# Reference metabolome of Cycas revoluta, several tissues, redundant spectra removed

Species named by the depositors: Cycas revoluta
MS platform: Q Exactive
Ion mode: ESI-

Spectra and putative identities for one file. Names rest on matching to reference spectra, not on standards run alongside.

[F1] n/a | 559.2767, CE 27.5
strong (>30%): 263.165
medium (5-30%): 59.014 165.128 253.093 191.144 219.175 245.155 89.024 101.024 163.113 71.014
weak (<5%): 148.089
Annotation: Composition C27H43O12-; not identified further.
Fragment ions: m/z 263.165 C16H23O3-; m/z 253.093 C9H17O8-; m/z 245.155 C16H21O2-; m/z 219.175 C15H23O-; m/z 191.144 C13H19O-; m/z 165.128 C11H17O-; m/z 163.113 C11H15O-; m/z 101.024 C4H5O3-; m/z 89.024 C3H5O3-; m/z 71.014 C3H3O2-; m/z 59.014 C2H3O2-

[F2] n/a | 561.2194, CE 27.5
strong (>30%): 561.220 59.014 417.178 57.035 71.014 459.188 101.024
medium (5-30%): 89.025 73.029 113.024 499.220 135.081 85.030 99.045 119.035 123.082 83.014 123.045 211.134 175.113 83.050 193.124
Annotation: Composition C25H37O14-; not identified further.
Fragment ions: m/z 561.220 C25H37O14- precursor; m/z 499.220 C24H35O11- loss of CH2O3; m/z 459.188 C21H31O11-; m/z 417.178 C19H29O10-; m/z 211.134 C12H19O3-; m/z 193.124 C12H17O2-; m/z 175.113 C12H15O-; m/z 135.081 C9H11O-; m/z 123.082 C8H11O-; m/z 123.045 C7H7O2-; m/z 119.035 C4H7O4-; m/z 113.024 C5H5O3-; m/z 101.024 C4H5O3-; m/z 99.045 C5H7O2-; m/z 89.025 C3H5O3-; m/z 85.030 C4H5O2-; m/z 83.050 C5H7O-; m/z 83.014 C4H3O2-; m/z 73.029 C3H5O2-; m/z 71.014 C3H3O2-; m/z 59.014 C2H3O2-; m/z 57.035 C3H5O-

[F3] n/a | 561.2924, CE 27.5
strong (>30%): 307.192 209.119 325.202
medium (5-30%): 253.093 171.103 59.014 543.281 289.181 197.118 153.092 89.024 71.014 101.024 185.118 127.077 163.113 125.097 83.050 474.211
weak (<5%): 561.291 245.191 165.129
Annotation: Composition C27H45O12-; not identified further.
Fragment ions: m/z 561.291 C27H45O12- precursor; m/z 543.281 C27H43O11- loss of H2O; m/z 325.202 C18H29O5-; m/z 307.192 C18H27O4-; m/z 289.181 C18H25O3-; m/z 253.093 C9H17O8-; m/z 245.191 C17H25O-; m/z 209.119 C12H17O3-; m/z 197.118 C11H17O3-; m/z 185.118 C10H17O3-; m/z 171.103 C9H15O3-; m/z 163.113 C11H15O-; m/z 153.092 C9H13O2-; m/z 127.077 C7H11O2-; m/z 125.097 C8H13O-; m/z 101.024 C4H5O3-; m/z 89.024 C3H5O3-; m/z 83.050 C5H7O-; m/z 71.014 C3H3O2-; m/z 59.014 C2H3O2-

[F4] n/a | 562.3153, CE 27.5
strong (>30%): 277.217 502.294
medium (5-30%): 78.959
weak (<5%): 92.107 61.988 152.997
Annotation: LPC 18:3, C26H48NO7P, [M+HCOO]-; lysophosphatidylcholine by its class-specific fragments.
Fragment ions: m/z 502.294 C25H45NO7P- loss of C2H4O2; m/z 277.217 C18H29O2-; m/z 78.959 O3P-

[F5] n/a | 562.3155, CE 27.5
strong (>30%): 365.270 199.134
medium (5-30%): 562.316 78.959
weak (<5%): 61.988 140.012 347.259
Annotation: Likely formula C27H50NO9P ([M-H]-, ion C27H49NO9P-).
Fragment ions: m/z 562.316 C27H49NO9P- precursor; m/z 365.270 C22H37O4-; m/z 199.134 C11H19O3-; m/z 78.959 O3P-

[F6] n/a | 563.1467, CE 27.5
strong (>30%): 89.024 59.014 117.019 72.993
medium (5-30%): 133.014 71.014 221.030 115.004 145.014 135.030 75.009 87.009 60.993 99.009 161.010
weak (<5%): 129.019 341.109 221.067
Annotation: Best ion formula, uncertain: C19H31O19-.
Fragment ions: m/z 221.030 C7H9O8-; m/z 161.010 C5H5O6-; m/z 145.014 C5H5O5-; m/z 135.030 C4H7O5-; m/z 133.014 C4H5O5-; m/z 129.019 C5H5O4-; m/z 117.019 C4H5O4-; m/z 115.004 C4H3O4-; m/z 99.009 C4H3O3-; m/z 89.024 C3H5O3-; m/z 87.009 C3H3O3-; m/z 75.009 C2H3O3-; m/z 72.993 C2HO3-; m/z 71.014 C3H3O2-; m/z 60.993 CHO3-; m/z 59.014 C2H3O2-

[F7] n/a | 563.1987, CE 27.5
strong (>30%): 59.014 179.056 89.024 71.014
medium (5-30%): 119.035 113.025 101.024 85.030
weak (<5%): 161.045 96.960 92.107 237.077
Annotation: Composition C24H35O15-; not identified further.
Fragment ions: m/z 179.056 C6H11O6-; m/z 161.045 C6H9O5-; m/z 119.035 C4H7O4-; m/z 113.025 C5H5O3-; m/z 101.024 C4H5O3-; m/z 89.024 C3H5O3-; m/z 85.030 C4H5O2-; m/z 71.014 C3H3O2-; m/z 59.014 C2H3O2-

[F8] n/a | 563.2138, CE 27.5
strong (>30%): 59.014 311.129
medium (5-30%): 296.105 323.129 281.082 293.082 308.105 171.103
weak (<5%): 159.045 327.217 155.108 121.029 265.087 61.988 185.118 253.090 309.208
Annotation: Likely formula C26H32O10 ([M+CH3COO]-, ion C28H35O12-).
Fragment ions: m/z 323.129 C20H19O4-; m/z 311.129 C19H19O4-; m/z 308.105 C19H16O4-•; m/z 296.105 C18H16O4-•; m/z 293.082 C18H13O4-; m/z 281.082 C17H13O4-; m/z 171.103 C9H15O3-; m/z 159.045 C10H7O2-; m/z 155.108 C9H15O2-; m/z 59.014 C2H3O2-

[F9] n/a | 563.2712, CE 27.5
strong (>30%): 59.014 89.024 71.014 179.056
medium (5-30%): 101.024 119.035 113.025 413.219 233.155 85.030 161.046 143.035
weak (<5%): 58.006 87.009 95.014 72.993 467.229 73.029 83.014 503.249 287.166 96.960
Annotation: Best ion formula, uncertain: C26H43O13-.
Fragment ions: m/z 413.219 C21H33O8-; m/z 233.155 C15H21O2-; m/z 179.056 C6H11O6-; m/z 161.046 C6H9O5-; m/z 143.035 C6H7O4-; m/z 119.035 C4H7O4-; m/z 113.025 C5H5O3-; m/z 101.024 C4H5O3-; m/z 89.024 C3H5O3-; m/z 85.030 C4H5O2-; m/z 71.014 C3H3O2-; m/z 59.014 C2H3O2-

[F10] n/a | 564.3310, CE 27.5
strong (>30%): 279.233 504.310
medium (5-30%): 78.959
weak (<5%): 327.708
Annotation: Level 3: LPC 18:2 | C26H50NO7P | [M+HCOO]-.
Fragment ions: m/z 504.310 C25H47NO7P- loss of C2H4O2; m/z 279.233 C18H31O2-; m/z 78.959 O3P-

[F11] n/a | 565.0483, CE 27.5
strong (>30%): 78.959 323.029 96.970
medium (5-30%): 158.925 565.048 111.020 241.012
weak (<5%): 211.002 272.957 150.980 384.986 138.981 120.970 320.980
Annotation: Putatively Uridine diphosphate glucose (C15H24N2O17P2, [M-H]-): O=c1ccn(C2OC(COP(=O)(O)OP(=O)(O)OC3OC(CO)C(O)C(O)C3O)C(O)C2O)c(=O)[nH]1 Isomers are not excluded. (Pyrimidine nucleotides).
Fragment ions: m/z 565.048 C15H23N2O17P2- precursor; m/z 384.986 C9H11N2O11P2-; m/z 323.029 C9H12N2O9P-; m/z 272.957 C5H7O9P2-; m/z 241.012 C6H10O8P-; m/z 211.002 C5H8O7P-; m/z 150.980 C3H4O5P-; m/z 138.981 C2H4O5P-; m/z 120.970 C2H2O4P-; m/z 111.020 C4H3N2O2-; m/z 96.970 H2O4P-; m/z 78.959 O3P-

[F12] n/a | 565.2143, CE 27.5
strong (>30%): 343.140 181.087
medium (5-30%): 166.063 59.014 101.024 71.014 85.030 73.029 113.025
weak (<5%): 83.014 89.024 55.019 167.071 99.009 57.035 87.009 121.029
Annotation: Best ion formula, uncertain: C24H37O15-.
Fragment ions: m/z 343.140 C16H23O8-; m/z 181.087 C10H13O3-; m/z 166.063 C9H10O3-•; m/z 113.025 C5H5O3-; m/z 101.024 C4H5O3-; m/z 85.030 C4H5O2-; m/z 83.014 C4H3O2-; m/z 73.029 C3H5O2-; m/z 71.014 C3H3O2-; m/z 59.014 C2H3O2-

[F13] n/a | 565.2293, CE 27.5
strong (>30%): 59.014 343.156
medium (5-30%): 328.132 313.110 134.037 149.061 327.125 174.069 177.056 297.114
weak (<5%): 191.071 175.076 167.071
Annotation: Best ion formula, uncertain: C28H37O12-.
Fragment ions: m/z 343.156 C20H23O5-; m/z 328.132 C19H20O5-•; m/z 327.125 C19H19O5-; m/z 313.110 C18H17O5-; m/z 297.114 C18H17O4-; m/z 191.071 C11H11O3-; m/z 177.056 C10H9O3-; m/z 149.061 C9H9O2-; m/z 59.014 C2H3O2-

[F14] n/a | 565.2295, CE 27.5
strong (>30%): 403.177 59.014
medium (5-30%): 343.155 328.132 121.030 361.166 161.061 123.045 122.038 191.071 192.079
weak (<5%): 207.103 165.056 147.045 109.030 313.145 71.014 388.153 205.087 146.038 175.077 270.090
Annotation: Likely formula C28H38O12 ([M-H]-, ion C28H37O12-).
Possible structures for C28H38O12 [M-H]- (probability): COc1cc(CC(CO)C(COC(C)=O)Cc2ccc(OC3OC(CO)C(O)C(O)C3O)c(OC)c2)ccc1O (in silico) (13%); COc1cc(CC(COC(C)=O)C(CO)Cc2ccc(OC3OC(CO)C(O)C(O)C3O)c(OC)c2)ccc1O (in silico) (4%); other (83%)
Fragment ions: m/z 403.177 C22H27O7-; m/z 361.166 C20H25O6-; m/z 343.155 C20H23O5-; m/z 328.132 C19H20O5-•; m/z 207.103 C12H15O3-; m/z 191.071 C11H11O3-; m/z 165.056 C9H9O3-; m/z 161.061 C10H9O2-; m/z 147.045 C9H7O2-; m/z 123.045 C7H7O2-; m/z 121.030 C7H5O2-; m/z 59.014 C2H3O2-

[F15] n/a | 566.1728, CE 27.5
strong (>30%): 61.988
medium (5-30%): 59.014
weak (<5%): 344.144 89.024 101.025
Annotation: Formula only (level 4): ion C22H32NO16-; adduct uncertain.
Fragment ions: m/z 59.014 C2H3O2-

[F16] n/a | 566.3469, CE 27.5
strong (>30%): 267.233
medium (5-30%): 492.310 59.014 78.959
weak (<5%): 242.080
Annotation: Composition C27H53NO9P-; not identified further. Likely class: Glycerophospholipids.
Fragment ions: m/z 492.310 C24H47NO7P- loss of C3H6O2; m/z 267.233 C17H31O2-; m/z 78.959 O3P-; m/z 59.014 C2H3O2-

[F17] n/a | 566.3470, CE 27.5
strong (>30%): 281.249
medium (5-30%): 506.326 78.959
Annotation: Lipid: LPC 18:1 (C26H52NO7P, [M+HCOO]-).
Fragment ions: m/z 506.326 C25H49NO7P- loss of C2H4O2; m/z 281.249 C18H33O2-; m/z 78.959 O3P-

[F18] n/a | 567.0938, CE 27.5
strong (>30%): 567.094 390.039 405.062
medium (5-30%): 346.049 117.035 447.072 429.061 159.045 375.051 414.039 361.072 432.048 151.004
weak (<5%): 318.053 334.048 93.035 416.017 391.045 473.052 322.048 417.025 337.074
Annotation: Likely formula C31H20O11 ([M-H]-, ion C31H19O11-). Likely class: Flavonoids.
Fragment ions: m/z 567.094 C31H19O11- precursor; m/z 473.052 C25H13O10- loss of C6H6O; m/z 447.072 C24H15O9-; m/z 429.061 C24H13O8-; m/z 405.062 C22H13O8-; m/z 375.051 C21H11O7-; m/z 361.072 C21H13O6-; m/z 159.045 C10H7O2-; m/z 117.035 C8H5O-; m/z 93.035 C6H5O-

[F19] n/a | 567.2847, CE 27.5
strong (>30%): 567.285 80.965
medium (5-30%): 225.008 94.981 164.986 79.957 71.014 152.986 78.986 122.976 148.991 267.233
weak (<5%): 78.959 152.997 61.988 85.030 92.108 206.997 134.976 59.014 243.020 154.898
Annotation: Likely formula C26H48O11S ([M-H]-, ion C26H47O11S-). Likely class: Glycerolipids.
Fragment ions: m/z 567.285 C26H47O11S- precursor; m/z 267.233 C17H31O2-; m/z 225.008 C6H9O7S-; m/z 164.986 C4H5O5S-; m/z 152.986 C3H5O5S-; m/z 148.991 C4H5O4S-; m/z 122.976 C2H3O4S-; m/z 94.981 CH3O3S-; m/z 80.965 HO3S-; m/z 78.986 CH3O2S-; m/z 71.014 C3H3O2-

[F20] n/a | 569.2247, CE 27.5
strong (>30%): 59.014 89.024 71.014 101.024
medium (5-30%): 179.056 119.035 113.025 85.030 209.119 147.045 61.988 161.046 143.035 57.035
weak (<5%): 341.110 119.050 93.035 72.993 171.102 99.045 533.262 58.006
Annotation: Best ion formula, uncertain: C27H37O13-.
Fragment ions: m/z 341.110 C12H21O11-; m/z 209.119 C12H17O3-; m/z 179.056 C6H11O6-; m/z 161.046 C6H9O5-; m/z 147.045 C9H7O2-; m/z 143.035 C6H7O4-; m/z 119.050 C8H7O-; m/z 119.035 C4H7O4-; m/z 113.025 C5H5O3-; m/z 101.024 C4H5O3-; m/z 93.035 C6H5O-; m/z 89.024 C3H5O3-; m/z 85.030 C4H5O2-; m/z 71.014 C3H3O2-; m/z 59.014 C2H3O2-; m/z 57.035 C3H5O-

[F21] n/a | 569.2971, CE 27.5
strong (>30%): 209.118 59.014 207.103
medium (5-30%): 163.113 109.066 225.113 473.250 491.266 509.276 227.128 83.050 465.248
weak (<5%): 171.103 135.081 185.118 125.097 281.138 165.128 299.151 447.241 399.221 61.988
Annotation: The ion is best explained as C29H45O11-.
Fragment ions: m/z 509.276 C27H41O9- loss of C2H4O2; m/z 491.266 C27H39O8- loss of C2H6O3; m/z 465.248 C25H37O8-; m/z 227.128 C12H19O4-; m/z 225.113 C12H17O4-; m/z 209.118 C12H17O3-; m/z 207.103 C12H15O3-; m/z 185.118 C10H17O3-; m/z 171.103 C9H15O3-; m/z 163.113 C11H15O-; m/z 135.081 C9H11O-; m/z 125.097 C8H13O-; m/z 109.066 C7H9O-; m/z 83.050 C5H7O-; m/z 59.014 C2H3O2-

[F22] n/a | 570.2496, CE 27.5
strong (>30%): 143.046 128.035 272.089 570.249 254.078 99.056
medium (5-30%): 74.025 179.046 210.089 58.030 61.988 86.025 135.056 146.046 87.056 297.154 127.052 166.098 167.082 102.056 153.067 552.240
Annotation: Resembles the [M-H]- spectrum of LTC4 (CCCCCC=CCC=CC=CC=CC(SCC(N=C(O)CCC(N)C(=O)O)C(O)=NCC(=O)O)C(O)CCCC(=O)O, m/z 624.2960); the precursor differs by -C4H6. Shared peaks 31, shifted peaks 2. Formula C26H41N3O9S, [M-H]-. The scaffold is a hypothesis.
Fragment ions: m/z 570.249 C26H40N3O9S- precursor; m/z 297.154 C16H25O3S-; m/z 272.089 C10H14N3O6-; m/z 254.078 C10H12N3O5-; m/z 210.089 C9H12N3O3-; m/z 179.046 C8H7N2O3-; m/z 167.082 C8H11N2O2-; m/z 166.098 C8H12N3O-; m/z 153.067 C7H9N2O2-; m/z 146.046 C5H8NO4-; m/z 143.046 C5H7N2O3-; m/z 135.056 C7H7N2O-; m/z 128.035 C5H6NO3-; m/z 127.052 C5H7N2O2-; m/z 102.056 C4H8NO2-; m/z 99.056 C4H7N2O-; m/z 87.056 C3H7N2O-; m/z 86.025 C3H4NO2-; m/z 74.025 C2H4NO2-; m/z 58.030 C2H4NO-

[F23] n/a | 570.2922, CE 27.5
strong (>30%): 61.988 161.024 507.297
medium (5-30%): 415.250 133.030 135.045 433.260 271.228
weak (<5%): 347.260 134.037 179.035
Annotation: Precursor ion composition C28H44NO11-; no structure assigned.
Fragment ions: m/z 433.260 C25H37O6-; m/z 415.250 C25H35O5-; m/z 347.260 C22H35O3-; m/z 271.228 C16H31O3-; m/z 161.024 C9H5O3-; m/z 135.045 C8H7O2-; m/z 133.030 C8H5O2-

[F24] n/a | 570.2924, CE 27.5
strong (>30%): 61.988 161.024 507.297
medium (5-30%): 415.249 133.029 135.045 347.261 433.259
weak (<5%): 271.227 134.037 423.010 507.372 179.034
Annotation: Precursor ion composition C28H44NO11-; no structure assigned.
Fragment ions: m/z 433.259 C25H37O6-; m/z 415.249 C25H35O5-; m/z 347.261 C22H35O3-; m/z 161.024 C9H5O3-; m/z 135.045 C8H7O2-; m/z 133.029 C8H5O2-

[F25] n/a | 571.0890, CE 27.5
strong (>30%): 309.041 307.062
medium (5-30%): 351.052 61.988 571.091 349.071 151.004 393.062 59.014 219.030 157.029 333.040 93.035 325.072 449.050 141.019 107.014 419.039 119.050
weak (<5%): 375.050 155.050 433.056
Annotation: Composition C30H19O12-; not identified further.
Fragment ions: m/z 571.091 C30H19O12- precursor; m/z 449.050 C23H13O10-; m/z 393.062 C21H13O8-; m/z 375.050 C21H11O7-; m/z 351.052 C19H11O7-; m/z 349.071 C20H13O6-; m/z 325.072 C18H13O6-; m/z 309.041 C17H9O6-; m/z 307.062 C18H11O5-; m/z 219.030 C11H7O5-; m/z 155.050 C11H7O-; m/z 141.019 C6H5O4-; m/z 119.050 C8H7O-; m/z 93.035 C6H5O-; m/z 59.014 C2H3O2-
